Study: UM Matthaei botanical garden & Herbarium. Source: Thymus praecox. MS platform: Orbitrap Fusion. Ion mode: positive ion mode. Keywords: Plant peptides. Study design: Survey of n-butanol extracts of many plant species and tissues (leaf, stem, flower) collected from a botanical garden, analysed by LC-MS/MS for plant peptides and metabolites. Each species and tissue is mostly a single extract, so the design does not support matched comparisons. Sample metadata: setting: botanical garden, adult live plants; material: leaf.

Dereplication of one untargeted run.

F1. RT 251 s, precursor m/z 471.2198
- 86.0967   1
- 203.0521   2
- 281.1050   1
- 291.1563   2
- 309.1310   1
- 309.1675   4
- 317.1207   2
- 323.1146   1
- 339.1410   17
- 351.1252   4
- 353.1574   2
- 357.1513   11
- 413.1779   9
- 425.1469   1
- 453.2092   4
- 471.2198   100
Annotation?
Ion C21H36NaO10+, likely [M+Na]+ of C21H36O10; structure open. Confidence 0.92.
Peak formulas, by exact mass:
- 203.0521 C6H12NaO6+
- 291.1563 C15H24NaO4+
- 309.1310 C14H22NaO6+
- 309.1675 C15H26NaO5+
- 317.1207 C12H22NaO8+
- 339.1410 C15H24NaO7+
- 353.1574 C16H26NaO7+
- 413.1779 C18H30NaO9+
- 453.2092 C21H34NaO9+
- 471.2198 precursor

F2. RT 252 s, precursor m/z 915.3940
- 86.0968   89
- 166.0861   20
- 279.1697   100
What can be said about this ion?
Not annotated.

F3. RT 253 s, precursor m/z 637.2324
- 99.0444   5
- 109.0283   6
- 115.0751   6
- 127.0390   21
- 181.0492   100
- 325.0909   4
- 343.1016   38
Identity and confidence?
Unassigned.

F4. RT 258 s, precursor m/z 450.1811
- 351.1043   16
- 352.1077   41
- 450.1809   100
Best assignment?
Unknown.

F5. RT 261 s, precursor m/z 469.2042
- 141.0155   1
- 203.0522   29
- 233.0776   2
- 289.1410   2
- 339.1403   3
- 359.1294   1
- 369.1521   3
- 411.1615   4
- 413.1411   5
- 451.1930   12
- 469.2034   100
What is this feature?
Ion C21H34NaO10+, likely [M+Na]+ of C21H34O10; structure open. Confidence 0.98.
Peak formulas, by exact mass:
- 141.0155 C4H6NaO4+
- 203.0522 C6H12NaO6+
- 289.1410 C15H22NaO4+
- 369.1521 C16H26NaO8+
- 469.2034 precursor

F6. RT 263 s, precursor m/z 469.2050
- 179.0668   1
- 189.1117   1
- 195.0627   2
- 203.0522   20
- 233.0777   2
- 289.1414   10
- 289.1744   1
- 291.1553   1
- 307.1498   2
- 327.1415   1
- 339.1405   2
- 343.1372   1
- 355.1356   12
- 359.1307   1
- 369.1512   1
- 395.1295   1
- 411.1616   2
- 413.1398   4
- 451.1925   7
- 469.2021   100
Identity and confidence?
No annotation.

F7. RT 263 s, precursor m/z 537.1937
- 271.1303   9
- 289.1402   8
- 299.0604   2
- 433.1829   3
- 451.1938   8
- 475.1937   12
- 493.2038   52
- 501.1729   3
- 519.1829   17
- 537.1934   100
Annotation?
Ion C24H34NaO12+, likely [M+Na]+ of C24H34O12; structure open. Confidence 0.95.
Peak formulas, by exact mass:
- 271.1303 C15H20NaO3+
- 433.1829 C21H30NaO8+
- 451.1938 C21H32NaO9+
- 475.1937 C23H32NaO9+
- 493.2038 C23H34NaO10+
- 519.1829 C24H32NaO11+
- 537.1934 precursor

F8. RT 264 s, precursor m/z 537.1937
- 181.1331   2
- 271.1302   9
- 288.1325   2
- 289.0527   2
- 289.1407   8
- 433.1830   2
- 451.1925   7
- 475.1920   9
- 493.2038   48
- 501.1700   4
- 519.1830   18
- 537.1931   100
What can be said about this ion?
Ion C24H34NaO12+, likely [M+Na]+ of C24H34O12; structure open. Confidence 0.94.
Peak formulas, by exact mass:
- 271.1302 C15H20NaO3+
- 289.0527 C9H14NaO9+
- 289.1407 C15H22NaO4+
- 433.1830 C21H30NaO8+
- 493.2038 C23H34NaO10+
- 519.1830 C24H32NaO11+
- 537.1931 precursor

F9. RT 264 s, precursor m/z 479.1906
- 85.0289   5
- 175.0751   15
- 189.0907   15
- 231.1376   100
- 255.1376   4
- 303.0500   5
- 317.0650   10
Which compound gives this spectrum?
Ion formula C24H31O10+; adduct and structure open. Confidence 0.93.
Peak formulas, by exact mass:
- 85.0289 C4H5O2+
- 175.0751 C11H11O2+
- 189.0907 C12H13O2+
- 231.1376 C15H19O2+
- 255.1376 C17H19O2+
- 303.0500 C15H11O7+

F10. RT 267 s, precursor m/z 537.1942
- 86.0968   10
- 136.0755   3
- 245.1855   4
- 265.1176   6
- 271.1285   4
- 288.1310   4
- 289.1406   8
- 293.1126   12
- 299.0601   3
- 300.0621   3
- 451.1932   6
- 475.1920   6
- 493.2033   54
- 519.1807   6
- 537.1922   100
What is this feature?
Formula only (level 4): ion C21H24F3N10O4+; adduct uncertain.
Peak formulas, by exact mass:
- 86.0968 C5H12N+
- 288.1310 C16H16F2N3+
- 451.1932 C18H22F3N10O+
- 475.1920 C20H22F3N10O+
- 493.2033 C20H24F3N10O2+
- 537.1922 precursor

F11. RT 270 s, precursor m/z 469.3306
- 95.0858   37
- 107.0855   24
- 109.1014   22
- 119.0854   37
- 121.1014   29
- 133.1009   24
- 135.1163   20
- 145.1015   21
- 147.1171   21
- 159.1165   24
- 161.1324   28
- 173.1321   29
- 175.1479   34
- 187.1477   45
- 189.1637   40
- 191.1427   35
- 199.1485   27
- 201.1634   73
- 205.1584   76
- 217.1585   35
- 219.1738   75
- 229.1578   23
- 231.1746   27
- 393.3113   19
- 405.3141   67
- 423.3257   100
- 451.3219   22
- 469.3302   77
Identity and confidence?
Ion formula C30H45O4+; adduct and structure open. Class: Prenol lipids. Confidence 1.00.
Peak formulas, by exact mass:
- 95.0858 C7H11+
- 107.0855 C8H11+
- 109.1014 C8H13+
- 119.0854 C9H11+
- 121.1014 C9H13+
- 133.1009 C10H13+
- 135.1163 C10H15+
- 145.1015 C11H13+
- 147.1171 C11H15+
- 159.1165 C12H15+
- 161.1324 C12H17+
- 173.1321 C13H17+
- 175.1479 C13H19+
- 187.1477 C14H19+
- 189.1637 C14H21+
- 191.1427 C13H19O+
- 199.1485 C15H19+
- 201.1634 C15H21+
- 205.1584 C14H21O+
- 217.1585 C15H21O+
- 231.1746 C16H23O+
- 423.3257 C29H43O2+
- 451.3219 C30H43O3+
- 469.3302 precursor

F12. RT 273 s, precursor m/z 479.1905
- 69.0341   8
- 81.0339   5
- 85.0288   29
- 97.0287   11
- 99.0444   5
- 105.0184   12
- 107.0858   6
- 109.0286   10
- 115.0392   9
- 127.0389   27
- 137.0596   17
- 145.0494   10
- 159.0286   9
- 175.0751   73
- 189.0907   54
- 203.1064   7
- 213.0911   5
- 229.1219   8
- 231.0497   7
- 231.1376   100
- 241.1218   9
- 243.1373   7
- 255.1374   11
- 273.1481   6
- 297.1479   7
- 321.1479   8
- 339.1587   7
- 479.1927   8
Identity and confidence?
Ion formula C24H31O10+; adduct and structure open. Confidence 0.93.
Peak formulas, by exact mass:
- 69.0341 C4H5O+
- 81.0339 C5H5O+
- 85.0288 C4H5O2+
- 97.0287 C5H5O2+
- 99.0444 C5H7O2+
- 105.0184 C3H5O4+
- 107.0858 C8H11+
- 109.0286 C6H5O2+
- 115.0392 C5H7O3+
- 127.0389 C6H7O3+
- 137.0596 C8H9O2+
- 145.0494 C6H9O4+
- 159.0286 C6H7O5+
- 175.0751 C11H11O2+
- 189.0907 C12H13O2+
- 203.1064 C13H15O2+
- 213.0911 C14H13O2+
- 231.0497 C9H11O7+
- 231.1376 C15H19O2+
- 273.1481 C17H21O3+
- 339.1587 C21H23O4+
- 479.1927 precursor

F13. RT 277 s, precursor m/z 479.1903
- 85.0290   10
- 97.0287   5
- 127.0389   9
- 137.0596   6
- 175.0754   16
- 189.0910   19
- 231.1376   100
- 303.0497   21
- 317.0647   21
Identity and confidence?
Ion formula C24H31O10+; adduct and structure open. Confidence 0.93.
Peak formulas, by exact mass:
- 85.0290 C4H5O2+
- 97.0287 C5H5O2+
- 127.0389 C6H7O3+
- 137.0596 C8H9O2+
- 175.0754 C11H11O2+
- 189.0910 C12H13O2+
- 231.1376 C15H19O2+
- 303.0497 C15H11O7+

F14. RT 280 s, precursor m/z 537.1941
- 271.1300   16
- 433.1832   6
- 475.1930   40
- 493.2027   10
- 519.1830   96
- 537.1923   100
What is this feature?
Level 4: C21H24F3N10O4+.
Peak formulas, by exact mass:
- 475.1930 C20H22F3N10O+
- 493.2027 C20H24F3N10O2+
- 519.1830 C21H22F3N10O3+
- 537.1923 precursor

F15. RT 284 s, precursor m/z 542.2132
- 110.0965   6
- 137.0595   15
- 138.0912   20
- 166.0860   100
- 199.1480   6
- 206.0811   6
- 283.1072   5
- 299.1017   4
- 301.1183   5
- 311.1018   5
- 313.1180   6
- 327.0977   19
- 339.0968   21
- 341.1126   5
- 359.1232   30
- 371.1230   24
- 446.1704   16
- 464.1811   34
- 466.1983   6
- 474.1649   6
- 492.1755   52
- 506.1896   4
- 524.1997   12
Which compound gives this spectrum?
Ion C27H32N3O9+, likely [M+H]+ of C27H31N3O9; structure open. Confidence 0.98.
Peak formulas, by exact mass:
- 110.0965 C7H12N+
- 137.0595 C8H9O2+
- 138.0912 C8H12NO+
- 166.0860 C9H12NO2+
- 199.1480 C15H19+
- 206.0811 C11H12NO3+
- 301.1183 C16H17N2O4+
- 313.1180 C17H17N2O4+
- 327.0977 C17H15N2O5+
- 339.0968 C15H17NO8+•
- 359.1232 C18H19N2O6+
- 371.1230 C16H21NO9+•
- 446.1704 C25H24N3O5+
- 464.1811 C25H26N3O6+
- 466.1983 C25H28N3O6+

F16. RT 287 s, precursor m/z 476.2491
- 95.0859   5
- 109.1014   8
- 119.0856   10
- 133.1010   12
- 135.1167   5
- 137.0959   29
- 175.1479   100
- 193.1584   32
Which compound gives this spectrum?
Ion C22H38NO10+, likely [M+NH4]+ of C22H34O10; structure open. Confidence 0.96.
Structure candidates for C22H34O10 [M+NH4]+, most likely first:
- CC1=CC(=O)CC(C)(C)C1CCC(C)OC1OC(COC(=O)CC(=O)O)C(O)C(O)C1O (26%)
- none of these (74%)
Peak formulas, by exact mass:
- 95.0859 C7H11+
- 109.1014 C8H13+
- 119.0856 C9H11+
- 133.1010 C10H13+
- 135.1167 C10H15+
- 137.0959 C9H13O+
- 175.1479 C13H19+
- 193.1584 C13H21O+

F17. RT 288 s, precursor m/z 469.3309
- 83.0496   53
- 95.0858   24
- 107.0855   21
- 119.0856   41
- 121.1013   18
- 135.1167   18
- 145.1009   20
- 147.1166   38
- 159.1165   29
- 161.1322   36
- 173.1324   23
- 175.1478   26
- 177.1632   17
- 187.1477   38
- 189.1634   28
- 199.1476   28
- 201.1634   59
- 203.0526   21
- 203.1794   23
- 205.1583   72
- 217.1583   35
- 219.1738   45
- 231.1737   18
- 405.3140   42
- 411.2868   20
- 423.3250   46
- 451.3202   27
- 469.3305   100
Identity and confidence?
Ion formula C30H45O4+; adduct and structure open. Class: Prenol lipids. Confidence 1.00.
Peak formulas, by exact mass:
- 83.0496 C5H7O+
- 95.0858 C7H11+
- 107.0855 C8H11+
- 119.0856 C9H11+
- 121.1013 C9H13+
- 135.1167 C10H15+
- 145.1009 C11H13+
- 147.1166 C11H15+
- 159.1165 C12H15+
- 161.1322 C12H17+
- 173.1324 C13H17+
- 175.1478 C13H19+
- 187.1477 C14H19+
- 189.1634 C14H21+
- 201.1634 C15H21+
- 203.1794 C15H23+
- 205.1583 C14H21O+
- 217.1583 C15H21O+
- 451.3202 C30H43O3+
- 469.3305 precursor

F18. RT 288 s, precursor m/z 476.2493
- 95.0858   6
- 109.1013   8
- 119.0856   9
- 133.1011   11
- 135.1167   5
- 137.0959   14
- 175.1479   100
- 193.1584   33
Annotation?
Ion C22H38NO10+, likely [M+NH4]+ of C22H34O10; structure open. Confidence 0.97.
Structure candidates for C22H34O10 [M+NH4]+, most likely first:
- CC1=CC(=O)CC(C)(C)C1CCC(C)OC1OC(COC(=O)CC(=O)O)C(O)C(O)C1O (26%)
- none of these (74%)
Peak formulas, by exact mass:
- 95.0858 C7H11+
- 109.1013 C8H13+
- 119.0856 C9H11+
- 133.1011 C10H13+
- 135.1167 C10H15+
- 137.0959 C9H13O+
- 175.1479 C13H19+
- 193.1584 C13H21O+

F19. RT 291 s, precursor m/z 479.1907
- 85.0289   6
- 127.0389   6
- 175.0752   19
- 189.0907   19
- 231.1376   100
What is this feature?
Ion formula C24H31O10+; adduct and structure open. Confidence 0.93.
Peak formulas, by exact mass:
- 85.0289 C4H5O2+
- 127.0389 C6H7O3+
- 175.0752 C11H11O2+
- 189.0907 C12H13O2+
- 231.1376 C15H19O2+

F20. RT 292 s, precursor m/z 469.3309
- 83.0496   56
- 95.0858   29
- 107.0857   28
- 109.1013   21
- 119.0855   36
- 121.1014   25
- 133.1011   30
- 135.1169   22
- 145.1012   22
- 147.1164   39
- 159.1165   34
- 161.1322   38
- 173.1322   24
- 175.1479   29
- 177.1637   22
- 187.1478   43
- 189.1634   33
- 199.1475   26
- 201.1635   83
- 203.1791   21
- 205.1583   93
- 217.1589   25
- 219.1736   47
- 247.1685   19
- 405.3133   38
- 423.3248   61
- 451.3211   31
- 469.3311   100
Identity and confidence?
Ion formula C30H45O4+; adduct and structure open. Class: Prenol lipids. Confidence 1.00.
Peak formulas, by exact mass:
- 83.0496 C5H7O+
- 95.0858 C7H11+
- 107.0857 C8H11+
- 109.1013 C8H13+
- 119.0855 C9H11+
- 121.1014 C9H13+
- 133.1011 C10H13+
- 135.1169 C10H15+
- 145.1012 C11H13+
- 147.1164 C11H15+
- 159.1165 C12H15+
- 161.1322 C12H17+
- 173.1322 C13H17+
- 175.1479 C13H19+
- 177.1637 C13H21+
- 187.1478 C14H19+
- 189.1634 C14H21+
- 201.1635 C15H21+
- 203.1791 C15H23+
- 205.1583 C14H21O+
- 217.1589 C15H21O+
- 451.3211 C30H43O3+
- 469.3311 precursor
